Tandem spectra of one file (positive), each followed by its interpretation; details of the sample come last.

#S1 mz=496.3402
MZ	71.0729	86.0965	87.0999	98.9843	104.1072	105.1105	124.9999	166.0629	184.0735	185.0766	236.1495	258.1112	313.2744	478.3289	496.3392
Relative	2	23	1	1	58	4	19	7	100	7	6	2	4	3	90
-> Level 3: LPC 16:0 | C24H50NO7P | [M+H]+. Observed at 12.8 min.
Peak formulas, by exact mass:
86.0965 = C5H12N+
104.1072 = C5H14NO+
124.9999 = C2H6O4P+
166.0629 = C5H13NO3P+
313.2744 = C19H37O3+
496.3392 = precursor

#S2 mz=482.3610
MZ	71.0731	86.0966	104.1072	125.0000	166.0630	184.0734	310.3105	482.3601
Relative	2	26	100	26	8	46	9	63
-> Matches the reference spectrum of LPC O-16:0: C24H52NO6P, ion [M+H]+. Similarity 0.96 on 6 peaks. Observed at 12.8 min.
Peak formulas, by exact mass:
86.0966 = C5H12N+
104.1072 = C5H14NO+
125.0000 = C2H6O4P+
166.0630 = C5H13NO3P+
482.3601 = precursor

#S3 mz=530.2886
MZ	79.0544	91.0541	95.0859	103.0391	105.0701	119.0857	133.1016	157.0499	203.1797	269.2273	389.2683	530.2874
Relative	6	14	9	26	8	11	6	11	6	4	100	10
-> The ion is C26H45NO8P+. Observed at 12.8 min.
Peak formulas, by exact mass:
79.0544 = C6H7+
91.0541 = C7H7+
95.0859 = C7H11+
103.0391 = C4H7O3+
105.0701 = C8H9+
119.0857 = C9H11+
133.1016 = C10H13+
157.0499 = C7H9O4+
203.1797 = C15H23+
269.2273 = C20H29+
389.2683 = C24H37O4+
530.2874 = precursor

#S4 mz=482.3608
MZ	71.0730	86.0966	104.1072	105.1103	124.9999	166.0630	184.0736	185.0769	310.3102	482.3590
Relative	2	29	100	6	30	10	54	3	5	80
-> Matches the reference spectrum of LPC O-16:0: C24H52NO6P, ion [M+H]+. The spectrum gives chain length, not branching or attachment site. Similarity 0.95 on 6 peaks. Observed at 12.9 min.
Peak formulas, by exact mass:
86.0966 = C5H12N+
104.1072 = C5H14NO+
124.9999 = C2H6O4P+
166.0630 = C5H13NO3P+
482.3590 = precursor

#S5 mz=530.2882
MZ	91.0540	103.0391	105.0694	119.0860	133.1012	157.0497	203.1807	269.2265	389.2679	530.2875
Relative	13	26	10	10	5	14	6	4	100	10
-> The ion is C26H45NO8P+. Observed at 12.9 min.
Peak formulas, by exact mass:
91.0540 = C7H7+
103.0391 = C4H7O3+
105.0694 = C8H9+
119.0860 = C9H11+
133.1012 = C10H13+
157.0497 = C7H9O4+
203.1807 = C15H23+
269.2265 = C20H29+
389.2679 = C24H37O4+
530.2875 = precursor

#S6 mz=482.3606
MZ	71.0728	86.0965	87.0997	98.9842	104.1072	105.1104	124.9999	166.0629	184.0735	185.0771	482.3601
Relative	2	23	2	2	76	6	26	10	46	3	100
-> C24H52NO6P, seen as [M+H]+: LPC O-16:0. The spectrum gives chain length, not branching or attachment site. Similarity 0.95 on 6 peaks. Observed at 13.0 min.
Peak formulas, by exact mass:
86.0965 = C5H12N+
98.9842 = H4O4P+
104.1072 = C5H14NO+
124.9999 = C2H6O4P+
166.0629 = C5H13NO3P+
482.3601 = precursor

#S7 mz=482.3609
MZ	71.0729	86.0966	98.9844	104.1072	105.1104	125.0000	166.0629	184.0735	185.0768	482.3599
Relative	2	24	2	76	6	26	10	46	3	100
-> Lipid LPC O-16:0 (C24H52NO6P, [M+H]+), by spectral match. The spectrum gives chain length, not branching or attachment site. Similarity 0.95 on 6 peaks. Observed at 13.0 min.
Peak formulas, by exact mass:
86.0966 = C5H12N+
98.9844 = H4O4P+
104.1072 = C5H14NO+
125.0000 = C2H6O4P+
166.0629 = C5H13NO3P+
482.3599 = precursor

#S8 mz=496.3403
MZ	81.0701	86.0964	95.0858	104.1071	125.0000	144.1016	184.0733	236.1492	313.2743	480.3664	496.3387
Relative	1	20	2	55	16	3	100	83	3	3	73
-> Fragments are those of a lysophosphatidylcholine. Mass fits LPC 16:0, C24H50NO7P, as [M+H]+. The spectrum gives chain length, not branching or attachment site. Observed at 13.0 min.
Peak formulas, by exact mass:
86.0964 = C5H12N+
104.1071 = C5H14NO+
125.0000 = C2H6O4P+
496.3387 = precursor

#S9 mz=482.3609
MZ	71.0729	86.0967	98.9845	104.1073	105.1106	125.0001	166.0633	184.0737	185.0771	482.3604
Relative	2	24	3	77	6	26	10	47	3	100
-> [M+H]+ of LPC O-16:0, C24H52NO6P; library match, given at the level the spectrum supports. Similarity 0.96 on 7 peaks. Observed at 13.2 min.
Peak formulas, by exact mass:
86.0967 = C5H12N+
98.9845 = H4O4P+
104.1073 = C5H14NO+
125.0001 = C2H6O4P+
166.0633 = C5H13NO3P+
482.3604 = precursor

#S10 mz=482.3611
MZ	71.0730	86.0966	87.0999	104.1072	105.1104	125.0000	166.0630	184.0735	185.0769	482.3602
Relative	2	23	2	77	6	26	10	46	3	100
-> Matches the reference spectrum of LPC O-16:0: C24H52NO6P, ion [M+H]+. Branching and the place of the chain on the backbone are not determined. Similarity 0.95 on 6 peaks. Observed at 13.3 min.
Peak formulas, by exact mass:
86.0966 = C5H12N+
104.1072 = C5H14NO+
125.0000 = C2H6O4P+
166.0630 = C5H13NO3P+
482.3602 = precursor

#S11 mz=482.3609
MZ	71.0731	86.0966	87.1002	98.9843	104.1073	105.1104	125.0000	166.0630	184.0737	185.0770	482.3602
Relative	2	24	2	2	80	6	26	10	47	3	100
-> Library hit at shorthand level: LPC O-16:0 | C24H52NO6P | [M+H]+. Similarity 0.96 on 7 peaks. Observed at 13.3 min.
Peak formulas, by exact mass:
86.0966 = C5H12N+
98.9843 = H4O4P+
104.1073 = C5H14NO+
125.0000 = C2H6O4P+
166.0630 = C5H13NO3P+
482.3602 = precursor

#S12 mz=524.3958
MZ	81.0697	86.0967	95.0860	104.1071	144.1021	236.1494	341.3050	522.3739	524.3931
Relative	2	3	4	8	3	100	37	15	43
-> Fragments are those of a lyso-DGTS or lyso-DGTA betaine lipid. Mass fits LDGTS 20:3, C30H53NO6, as [M+H]+. Observed at 13.3 min.
Peak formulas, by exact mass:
236.1494 = C10H22NO5+
341.3050 = C21H41O3+
524.3931 = precursor

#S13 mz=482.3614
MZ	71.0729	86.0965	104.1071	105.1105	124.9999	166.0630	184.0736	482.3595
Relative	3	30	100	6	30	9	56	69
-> [M+H]+ of LPC O-16:0, C24H52NO6P; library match, given at the level the spectrum supports. The spectrum gives chain length, not branching or attachment site. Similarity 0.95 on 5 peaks. Observed at 13.5 min.
Peak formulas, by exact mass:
86.0965 = C5H12N+
104.1071 = C5H14NO+
124.9999 = C2H6O4P+
166.0630 = C5H13NO3P+
482.3595 = precursor

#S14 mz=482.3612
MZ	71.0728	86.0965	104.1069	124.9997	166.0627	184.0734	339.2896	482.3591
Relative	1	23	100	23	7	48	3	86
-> Lipid LPC O-16:0 (C24H52NO6P, [M+H]+), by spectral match. The spectrum gives chain length, not branching or attachment site. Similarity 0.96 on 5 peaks. Observed at 13.5 min.
Peak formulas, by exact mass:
86.0965 = C5H12N+
104.1069 = C5H14NO+
124.9997 = C2H6O4P+
166.0627 = C5H13NO3P+
482.3591 = precursor

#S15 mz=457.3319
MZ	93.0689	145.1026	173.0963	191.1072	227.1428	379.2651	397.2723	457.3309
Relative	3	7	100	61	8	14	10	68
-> The ion is C29H45O4+. Likely class: Steroids and steroid derivatives. Observed at 13.5 min.
Peak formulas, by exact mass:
173.0963 = C12H13O+
191.1072 = C12H15O2+
227.1428 = C16H19O+
379.2651 = C26H35O2+ loss of C3H10O2
397.2723 = C26H37O3+ loss of C3H8O
457.3309 = precursor

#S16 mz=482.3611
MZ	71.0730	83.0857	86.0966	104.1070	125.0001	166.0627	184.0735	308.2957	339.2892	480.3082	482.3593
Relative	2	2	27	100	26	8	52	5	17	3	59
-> [M+H]+ of LPC O-16:0, C24H52NO6P; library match, given at the level the spectrum supports. The spectrum gives chain length, not branching or attachment site. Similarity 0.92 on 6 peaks. Observed at 13.6 min.
Peak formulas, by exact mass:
86.0966 = C5H12N+
104.1070 = C5H14NO+
125.0001 = C2H6O4P+
166.0627 = C5H13NO3P+
482.3593 = precursor

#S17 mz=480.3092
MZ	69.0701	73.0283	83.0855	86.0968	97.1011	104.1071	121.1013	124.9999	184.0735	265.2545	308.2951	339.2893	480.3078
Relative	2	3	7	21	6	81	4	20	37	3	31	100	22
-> The ion is C23H47NO7P+. Likely class: Glycerophospholipids. Observed at 13.6 min.
Peak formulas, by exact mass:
83.0855 = C6H11+
86.0968 = C5H12N+
97.1011 = C7H13+
104.1071 = C5H14NO+
124.9999 = C2H6O4P+
308.2951 = C20H38NO+
339.2893 = C21H39O3+
480.3078 = precursor

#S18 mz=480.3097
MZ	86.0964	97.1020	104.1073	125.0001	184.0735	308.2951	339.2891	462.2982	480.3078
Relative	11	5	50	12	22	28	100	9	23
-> The ion is C23H47NO7P+. Observed at 13.7 min.
Peak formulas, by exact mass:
86.0964 = C5H12N+
97.1020 = C7H13+
104.1073 = C5H14NO+
125.0001 = C2H6O4P+
308.2951 = C20H38NO+
339.2891 = C21H39O3+
462.2982 = C23H45NO6P+ loss of H2O
480.3078 = precursor

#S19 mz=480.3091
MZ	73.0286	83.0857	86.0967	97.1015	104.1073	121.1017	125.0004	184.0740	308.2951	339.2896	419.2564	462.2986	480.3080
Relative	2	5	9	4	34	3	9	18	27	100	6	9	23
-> The ion is C23H47NO7P+. Likely class: Glycerophospholipids. Observed at 13.7 min.
Peak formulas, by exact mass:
83.0857 = C6H11+
86.0967 = C5H12N+
97.1015 = C7H13+
104.1073 = C5H14NO+
125.0004 = C2H6O4P+
308.2951 = C20H38NO+
339.2896 = C21H39O3+
419.2564 = C21H40O6P+ loss of C2H7NO
462.2986 = C23H45NO6P+ loss of H2O
480.3080 = precursor

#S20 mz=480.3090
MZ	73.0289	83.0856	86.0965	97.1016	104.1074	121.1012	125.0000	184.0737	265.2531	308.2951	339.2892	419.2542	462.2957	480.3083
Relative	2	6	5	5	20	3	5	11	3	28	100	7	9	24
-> The ion is C23H47NO7P+. Observed at 13.7 min.
Peak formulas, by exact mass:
83.0856 = C6H11+
86.0965 = C5H12N+
97.1016 = C7H13+
104.1074 = C5H14NO+
125.0000 = C2H6O4P+
308.2951 = C20H38NO+
339.2892 = C21H39O3+
419.2542 = C21H40O6P+ loss of C2H7NO
462.2957 = C23H45NO6P+ loss of H2O
480.3083 = precursor

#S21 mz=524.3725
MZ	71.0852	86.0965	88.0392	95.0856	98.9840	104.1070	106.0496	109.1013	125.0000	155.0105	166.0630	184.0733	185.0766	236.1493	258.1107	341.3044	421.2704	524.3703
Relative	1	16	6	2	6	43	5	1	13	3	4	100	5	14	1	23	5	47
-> lysophosphatidylcholine; LPC 18:0; C26H54NO7P; [M+H]+. Observed at 13.9 min.
Peak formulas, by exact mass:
86.0965 = C5H12N+
88.0392 = C3H6NO2+
98.9840 = H4O4P+
104.1070 = C5H14NO+
106.0496 = C3H8NO3+
125.0000 = C2H6O4P+
341.3044 = C21H41O3+
421.2704 = C21H42O6P+
524.3703 = precursor

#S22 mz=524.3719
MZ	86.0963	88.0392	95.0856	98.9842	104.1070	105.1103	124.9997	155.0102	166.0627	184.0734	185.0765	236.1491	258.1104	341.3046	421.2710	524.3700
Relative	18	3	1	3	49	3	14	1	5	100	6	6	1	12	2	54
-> [M+H]+ of LPC 18:0, C26H54NO7P (rule-based lipid annotation). Observed at 13.9 min.
Peak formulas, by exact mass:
86.0963 = C5H12N+
104.1070 = C5H14NO+
124.9997 = C2H6O4P+
166.0627 = C5H13NO3P+
341.3046 = C21H41O3+
524.3700 = precursor

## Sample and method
Source: Orbicella faveolata
MS platform: impact II
Study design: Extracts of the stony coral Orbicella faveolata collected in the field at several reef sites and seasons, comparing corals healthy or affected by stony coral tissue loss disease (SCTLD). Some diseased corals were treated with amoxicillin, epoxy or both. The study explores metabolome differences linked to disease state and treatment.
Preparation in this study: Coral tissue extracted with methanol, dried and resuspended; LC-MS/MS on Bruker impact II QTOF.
Health: healthy (SCTLD absent)
Setting: ECA
Time: Fall
Material: coral tissue extract
Data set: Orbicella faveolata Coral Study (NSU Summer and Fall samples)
